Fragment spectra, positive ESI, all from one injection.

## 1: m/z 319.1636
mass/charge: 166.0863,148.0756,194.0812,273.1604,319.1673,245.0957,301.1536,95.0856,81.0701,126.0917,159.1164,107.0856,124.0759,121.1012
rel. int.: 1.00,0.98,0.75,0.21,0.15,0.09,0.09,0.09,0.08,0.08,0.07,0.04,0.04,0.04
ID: Main product ions: 194.0812 C10H12NO3+, 166.0863 C9H12NO2+, 148.0756 C9H10NO+. Likely formula C17H22N2O4 ([M+H]+, ion C17H23N2O4+). Estimated probability 0.92. Elutes at 248 s.

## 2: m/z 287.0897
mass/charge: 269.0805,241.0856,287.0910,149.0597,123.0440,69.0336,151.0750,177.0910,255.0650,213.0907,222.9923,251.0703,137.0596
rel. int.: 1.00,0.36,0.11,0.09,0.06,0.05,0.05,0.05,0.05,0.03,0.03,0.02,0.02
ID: Fragment formulas: 269.0805 C16H13O4+, 241.0856 C15H13O3+, 151.0750 C9H11O2+, 149.0597 C9H9O2+, 123.0440 C7H7O2+, 69.0336 C4H5O+. Likely formula C16H14O5 ([M+H]+, ion C16H15O5+). Estimated probability 0.94. Elutes at 249 s.
Structure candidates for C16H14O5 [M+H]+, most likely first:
0.09 6alpha-Hydroxymedicarpin, COc1ccc2c(c1)OC1c3ccc(O)cc3OCC21O
0.06 Phyllodulcin, COc1ccc(C2Cc3cccc(O)c3C(=O)O2)cc1O
0.03 Vestitone, COc1ccc(C2COc3cc(O)ccc3C2=O)c(O)c1
0.82 other

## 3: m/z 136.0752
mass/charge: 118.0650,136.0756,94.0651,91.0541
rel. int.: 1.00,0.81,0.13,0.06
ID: Peaks explained: 118.0650 C8H8N+, 94.0651 C6H8N+, 91.0541 C7H7+. Ion formula C8H10NO+; adduct and structure open. Estimated probability 1.00. Elutes at 250 s.

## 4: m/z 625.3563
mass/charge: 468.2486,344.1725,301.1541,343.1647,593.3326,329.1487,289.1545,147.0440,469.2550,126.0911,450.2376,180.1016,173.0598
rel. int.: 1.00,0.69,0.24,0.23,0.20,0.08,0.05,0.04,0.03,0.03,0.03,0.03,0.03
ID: Fragments: 468.2486 C26H34N3O5+, 301.1541 C17H21N2O3+. Likely formula C34H48N4O7 ([M+H]+, ion C34H49N4O7+). Likely class: Tetrapyrroles and derivatives. Estimated probability 0.97. Elutes at 252 s.

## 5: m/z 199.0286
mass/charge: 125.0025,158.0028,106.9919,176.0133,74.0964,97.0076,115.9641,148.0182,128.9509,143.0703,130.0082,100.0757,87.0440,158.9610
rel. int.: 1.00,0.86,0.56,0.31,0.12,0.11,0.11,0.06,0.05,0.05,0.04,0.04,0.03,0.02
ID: No confident match or formula. Elutes at 255 s.

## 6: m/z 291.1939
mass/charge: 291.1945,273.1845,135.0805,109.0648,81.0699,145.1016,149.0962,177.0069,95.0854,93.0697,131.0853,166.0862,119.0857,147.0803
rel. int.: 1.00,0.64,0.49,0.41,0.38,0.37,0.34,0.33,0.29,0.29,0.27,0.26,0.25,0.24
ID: Peaks explained: 273.1845 C18H25O2+, 135.0805 C9H11O+, 109.0648 C7H9O+, 81.0699 C6H9+. Ion formula C18H27O3+; adduct and structure open. Estimated probability 1.00. Elutes at 255 s.

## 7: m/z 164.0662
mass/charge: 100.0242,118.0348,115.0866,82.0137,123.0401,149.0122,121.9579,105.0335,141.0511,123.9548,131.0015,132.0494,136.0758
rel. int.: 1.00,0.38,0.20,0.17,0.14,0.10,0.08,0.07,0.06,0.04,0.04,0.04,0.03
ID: No confident match or formula. Elutes at 264 s.

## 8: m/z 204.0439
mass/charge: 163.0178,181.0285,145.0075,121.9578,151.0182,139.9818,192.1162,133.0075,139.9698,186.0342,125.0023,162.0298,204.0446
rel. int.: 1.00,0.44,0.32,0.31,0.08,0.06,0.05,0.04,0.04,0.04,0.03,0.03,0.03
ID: Not annotated. Elutes at 265 s.

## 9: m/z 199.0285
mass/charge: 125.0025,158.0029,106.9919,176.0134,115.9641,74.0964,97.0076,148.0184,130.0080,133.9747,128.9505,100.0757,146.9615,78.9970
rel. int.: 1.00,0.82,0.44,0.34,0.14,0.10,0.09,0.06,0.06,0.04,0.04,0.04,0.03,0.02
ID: No annotation. Elutes at 266 s.

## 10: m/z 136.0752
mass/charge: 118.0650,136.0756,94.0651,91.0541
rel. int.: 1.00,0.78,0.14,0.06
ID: Fragments: 118.0650 C8H8N+, 94.0651 C6H8N+, 91.0541 C7H7+. Ion formula C8H10NO+; adduct and structure open. Estimated probability 1.00. Elutes at 269 s.

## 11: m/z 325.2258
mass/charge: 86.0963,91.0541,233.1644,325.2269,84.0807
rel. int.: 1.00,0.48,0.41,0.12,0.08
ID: Neutral losses: C7H8 (toluene) to 233.1644. Diagnostic: 91.0541 benzyl/tropylium. [M]+ of Denatonium (C21H29N2O); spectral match. CC[N+](CC)(CC(=O)Nc1c(C)cccc1C)Cc1ccccc1. Elutes at 269 s.

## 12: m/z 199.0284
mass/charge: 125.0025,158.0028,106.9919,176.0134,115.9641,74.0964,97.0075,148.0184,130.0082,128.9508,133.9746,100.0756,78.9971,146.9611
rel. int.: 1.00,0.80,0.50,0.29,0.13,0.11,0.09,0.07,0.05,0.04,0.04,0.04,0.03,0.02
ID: Unassigned. Elutes at 271 s.

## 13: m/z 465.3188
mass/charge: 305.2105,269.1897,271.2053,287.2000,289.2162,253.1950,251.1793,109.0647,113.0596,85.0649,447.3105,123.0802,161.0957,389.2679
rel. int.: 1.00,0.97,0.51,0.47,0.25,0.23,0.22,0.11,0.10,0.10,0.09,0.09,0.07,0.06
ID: Fragments: 305.2105 C19H29O3+, 271.2053 C19H27O+. Ion formula C27H45O6+; adduct and structure open. Likely class: Steroids and steroid derivatives. Estimated probability 0.99. Elutes at 274 s.

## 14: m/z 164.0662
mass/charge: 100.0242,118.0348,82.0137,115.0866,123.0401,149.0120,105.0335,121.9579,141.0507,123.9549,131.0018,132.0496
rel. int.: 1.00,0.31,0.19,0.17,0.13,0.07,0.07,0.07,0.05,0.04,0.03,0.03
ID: Not annotated. Elutes at 276 s.

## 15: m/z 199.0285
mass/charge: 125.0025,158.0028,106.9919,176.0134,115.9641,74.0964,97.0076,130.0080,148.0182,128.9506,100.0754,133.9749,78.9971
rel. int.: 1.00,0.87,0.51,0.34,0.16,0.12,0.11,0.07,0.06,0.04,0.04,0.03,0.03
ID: Unassigned. Elutes at 280 s.

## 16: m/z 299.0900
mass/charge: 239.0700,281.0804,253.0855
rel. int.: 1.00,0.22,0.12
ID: Assigned ions: 281.0804 C17H13O4+, 253.0855 C16H13O3+, 239.0700 C15H11O3+. Ion formula C17H15O5+; adduct and structure open. Estimated probability 1.00. Elutes at 281 s.

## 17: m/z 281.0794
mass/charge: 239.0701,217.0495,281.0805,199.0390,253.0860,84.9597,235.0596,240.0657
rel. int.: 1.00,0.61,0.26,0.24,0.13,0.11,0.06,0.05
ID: Ion formula C17H13O4+; adduct and structure open. This ion alone may not settle the call. Estimated probability 0.94. Elutes at 282 s.

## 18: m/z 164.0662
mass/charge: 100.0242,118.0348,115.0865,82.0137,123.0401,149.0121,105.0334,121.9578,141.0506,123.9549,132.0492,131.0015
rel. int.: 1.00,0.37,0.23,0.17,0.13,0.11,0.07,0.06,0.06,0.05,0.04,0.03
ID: No annotation. Elutes at 282 s.

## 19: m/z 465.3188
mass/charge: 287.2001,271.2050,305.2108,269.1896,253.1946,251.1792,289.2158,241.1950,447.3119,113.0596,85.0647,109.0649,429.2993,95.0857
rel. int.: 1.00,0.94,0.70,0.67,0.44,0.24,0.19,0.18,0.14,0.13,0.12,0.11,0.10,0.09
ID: Fragments: 287.2001 C19H27O2+, 271.2050 C19H27O+. Ion formula C27H45O6+; adduct and structure open. Estimated probability 0.99. Elutes at 284 s.

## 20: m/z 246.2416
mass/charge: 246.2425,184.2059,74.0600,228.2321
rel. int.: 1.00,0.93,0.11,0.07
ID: Likely formula C14H31NO2 ([M+H]+, ion C14H32NO2+). Estimated probability 0.94. Elutes at 285 s.

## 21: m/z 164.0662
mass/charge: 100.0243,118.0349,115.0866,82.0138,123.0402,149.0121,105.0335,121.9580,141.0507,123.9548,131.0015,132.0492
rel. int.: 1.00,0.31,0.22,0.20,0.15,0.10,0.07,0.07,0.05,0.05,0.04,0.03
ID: No annotation. Elutes at 287 s.

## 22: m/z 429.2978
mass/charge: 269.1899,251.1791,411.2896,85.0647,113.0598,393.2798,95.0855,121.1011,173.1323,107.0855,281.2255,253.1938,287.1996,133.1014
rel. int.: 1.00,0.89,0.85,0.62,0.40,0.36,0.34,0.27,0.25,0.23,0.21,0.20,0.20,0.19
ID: Fragments: 411.2896 C27H39O3+, 393.2798 C27H37O2+, 269.1899 C19H25O+, 251.1791 C19H23+, 113.0598 C6H9O2+, 85.0647 C5H9O+. Ion formula C27H41O4+; adduct and structure open. Estimated probability 1.00. Elutes at 288 s.

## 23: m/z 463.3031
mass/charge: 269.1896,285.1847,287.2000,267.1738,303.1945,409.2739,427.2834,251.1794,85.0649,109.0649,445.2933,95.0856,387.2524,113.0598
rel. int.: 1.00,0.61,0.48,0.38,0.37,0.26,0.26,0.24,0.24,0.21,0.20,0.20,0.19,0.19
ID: Fragment formulas: 287.2000 C19H27O2+, 285.1847 C19H25O2+, 269.1896 C19H25O+. Ion formula C27H43O6+; adduct and structure open. Estimated probability 1.00. Elutes at 291 s.

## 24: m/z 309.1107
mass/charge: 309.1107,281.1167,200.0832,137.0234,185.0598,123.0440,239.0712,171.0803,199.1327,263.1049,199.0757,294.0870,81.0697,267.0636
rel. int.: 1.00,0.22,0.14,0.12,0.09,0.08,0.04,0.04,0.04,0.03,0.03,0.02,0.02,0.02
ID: Fragment formulas: 281.1167 C18H17O3+, 199.0757 C13H11O2+, 185.0598 C12H9O2+, 171.0803 C12H11O+, 137.0234 C7H5O3+, 123.0440 C7H7O2+. Ion formula C19H17O4+; adduct and structure open. Estimated probability 1.00. Elutes at 292 s.

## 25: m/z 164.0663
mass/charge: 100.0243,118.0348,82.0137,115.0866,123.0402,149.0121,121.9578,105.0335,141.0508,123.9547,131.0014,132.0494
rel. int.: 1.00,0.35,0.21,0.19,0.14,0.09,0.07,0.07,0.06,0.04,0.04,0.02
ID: No annotation. Elutes at 293 s.

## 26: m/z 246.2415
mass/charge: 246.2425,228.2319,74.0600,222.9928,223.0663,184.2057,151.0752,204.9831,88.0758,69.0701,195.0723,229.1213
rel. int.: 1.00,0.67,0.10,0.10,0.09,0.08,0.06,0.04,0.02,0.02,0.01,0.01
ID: Fragment formulas: 228.2319 C14H30NO+, 184.2057 C12H26N+, 74.0600 C3H8NO+. Likely formula C14H31NO2 ([M+H]+, ion C14H32NO2+). Likely class: Organonitrogen compounds. Estimated probability 0.98. Elutes at 297 s.
Structure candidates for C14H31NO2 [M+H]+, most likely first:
0.40 1-(2-hydroxyethylamino)dodecan-2-ol, CCCCCCCCCCC(O)CNCCO
0.06 2-(2-hydroxyethylamino)dodecan-1-ol, CCCCCCCCCCC(CO)NCCO
0.54 other

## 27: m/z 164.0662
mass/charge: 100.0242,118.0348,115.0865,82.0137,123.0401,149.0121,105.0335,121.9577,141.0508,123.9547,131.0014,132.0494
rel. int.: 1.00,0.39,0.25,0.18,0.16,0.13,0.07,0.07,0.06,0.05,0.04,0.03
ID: Not annotated. Elutes at 299 s.

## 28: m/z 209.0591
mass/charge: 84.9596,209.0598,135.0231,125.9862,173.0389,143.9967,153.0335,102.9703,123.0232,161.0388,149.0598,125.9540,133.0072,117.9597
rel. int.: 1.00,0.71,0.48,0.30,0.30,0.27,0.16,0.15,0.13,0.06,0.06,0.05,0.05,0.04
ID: Unassigned. Elutes at 301 s.

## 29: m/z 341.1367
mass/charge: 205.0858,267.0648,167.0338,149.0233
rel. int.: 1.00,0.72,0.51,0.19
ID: Peaks explained: 267.0648 C16H11O4+, 205.0858 C12H13O3+, 167.0338 C8H7O4+. Ion formula C20H21O5+; adduct and structure open. Estimated probability 1.00. Elutes at 304 s.

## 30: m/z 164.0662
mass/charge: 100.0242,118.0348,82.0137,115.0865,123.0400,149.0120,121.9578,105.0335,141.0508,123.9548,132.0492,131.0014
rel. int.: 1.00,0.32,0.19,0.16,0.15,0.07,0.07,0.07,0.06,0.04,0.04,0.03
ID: Unknown. Elutes at 306 s.

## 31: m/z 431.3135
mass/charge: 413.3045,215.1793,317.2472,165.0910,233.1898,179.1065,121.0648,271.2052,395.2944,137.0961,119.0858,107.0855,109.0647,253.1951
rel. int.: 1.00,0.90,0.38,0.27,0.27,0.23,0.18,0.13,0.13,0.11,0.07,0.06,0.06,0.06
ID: Ion formula C27H43O4+; adduct and structure open. Estimated probability 1.00. Elutes at 307 s.

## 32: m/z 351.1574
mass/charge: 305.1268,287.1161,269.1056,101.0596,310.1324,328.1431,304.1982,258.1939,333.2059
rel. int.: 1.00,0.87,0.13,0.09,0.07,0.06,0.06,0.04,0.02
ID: No confident match or formula. Elutes at 307 s.

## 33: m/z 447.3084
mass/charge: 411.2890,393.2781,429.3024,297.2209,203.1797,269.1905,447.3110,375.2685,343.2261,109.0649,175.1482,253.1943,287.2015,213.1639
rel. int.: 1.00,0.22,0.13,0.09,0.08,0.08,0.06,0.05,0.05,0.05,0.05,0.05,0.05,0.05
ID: Assigned ions: 411.2890 C27H39O3+, 393.2781 C27H37O2+, 297.2209 C21H29O+, 203.1797 C15H23+. Ion formula C27H43O5+; adduct and structure open. Estimated probability 1.00. Elutes at 308 s.

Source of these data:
Organism: Ovis aries
Instrument: Q Exactive
Method: LC-MS/MS, Q Exactive, DDA
Material: feces
Extract: 50% methanol
Project: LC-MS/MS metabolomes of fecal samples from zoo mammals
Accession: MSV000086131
